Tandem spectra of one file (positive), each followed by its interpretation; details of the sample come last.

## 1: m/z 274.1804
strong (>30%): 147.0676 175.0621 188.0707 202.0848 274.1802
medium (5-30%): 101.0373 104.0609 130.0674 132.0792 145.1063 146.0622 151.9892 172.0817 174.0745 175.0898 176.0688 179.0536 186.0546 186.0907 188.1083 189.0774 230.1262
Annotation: Likely formula C17H23NO2 ([M+H]+, ion C17H24NO2+). Likely class: Quinolines and derivatives. Eluted at 9.7 min.
Annotated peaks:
  101.0373 = C8H5+
  132.0792 = C9H10N+
  176.0688 = C10H10NO2+
  186.0907 = C12H12NO+
  188.0707 = C11H10NO2+
  202.0848 = C12H12NO2+
  274.1802 = C17H24NO2+ (precursor)
Candidates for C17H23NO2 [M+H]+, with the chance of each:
  3-hydroxy-2-octyl-1H-quinolin-4-one, CCCCCCCCc1nc2ccccc2c(O)c1O (in silico) (10%)
  CCCCCCCc1[nH]c2ccccc2c(=O)c1OC (in silico) (3%)
  not listed (87%)

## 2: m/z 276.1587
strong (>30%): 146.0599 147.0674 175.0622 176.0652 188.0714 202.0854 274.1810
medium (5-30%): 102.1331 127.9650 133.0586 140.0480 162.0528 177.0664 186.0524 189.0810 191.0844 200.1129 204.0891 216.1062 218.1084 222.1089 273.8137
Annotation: Likely formula C16H21NO3 ([M+H]+, ion C16H22NO3+). Eluted at 11.0 min.
Annotated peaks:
  140.0480 = C10H6N+
  146.0599 = C9H8NO+
  188.0714 = C11H10NO2+
  191.0844 = C15H11+
  202.0854 = C12H12NO2+
Candidates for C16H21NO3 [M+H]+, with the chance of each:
  CCCC(O)CCCc1nc2ccccc2c(O)c1O (in silico) (8%)
  3-hydroxy-2-(7-hydroxyheptyl)-1H-quinolin-4-one, OCCCCCCCc1nc2ccccc2c(O)c1O (in silico) (8%)
  not listed (84%)

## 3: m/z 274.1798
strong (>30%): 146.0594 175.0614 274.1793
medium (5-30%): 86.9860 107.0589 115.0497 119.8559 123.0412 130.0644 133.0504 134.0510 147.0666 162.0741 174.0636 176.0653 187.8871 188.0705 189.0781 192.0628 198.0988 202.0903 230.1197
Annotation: Likely formula C17H23NO2 ([M+H]+, ion C17H24NO2+). Likely class: Quinolines and derivatives. Eluted at 10.7 min.
Annotated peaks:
  130.0644 = C9H8N+
  146.0594 = C9H8NO+
  188.0705 = C11H10NO2+
  274.1793 = C17H24NO2+ (precursor)
Candidates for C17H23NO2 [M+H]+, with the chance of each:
  3-hydroxy-2-octyl-1H-quinolin-4-one, CCCCCCCCc1nc2ccccc2c(O)c1O (in silico) (8%)
  1-hydroxy-2-octylquinolin-4-one, CCCCCCCCc1cc(=O)c2ccccc2n1O (4%)
  not listed (88%)

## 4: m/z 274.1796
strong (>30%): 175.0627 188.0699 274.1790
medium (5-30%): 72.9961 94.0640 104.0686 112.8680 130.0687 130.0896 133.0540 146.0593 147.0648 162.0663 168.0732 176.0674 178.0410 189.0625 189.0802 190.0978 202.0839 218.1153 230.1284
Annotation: Likely formula C17H23NO2 ([M+H]+, ion C17H24NO2+). Eluted at 10.2 min.
Annotated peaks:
  94.0640 = C6H8N+
  146.0593 = C9H8NO+
  188.0699 = C11H10NO2+
  202.0839 = C12H12NO2+
  218.1153 = C13H16NO2+
  274.1790 = C17H24NO2+ (precursor)

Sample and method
Study organism: Homo sapiens
Acquired on: maXis
Preparation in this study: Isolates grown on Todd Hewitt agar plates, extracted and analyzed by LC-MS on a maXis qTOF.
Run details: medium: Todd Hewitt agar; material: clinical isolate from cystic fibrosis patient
Dataset: CF Strains Todd Hewitt Agar
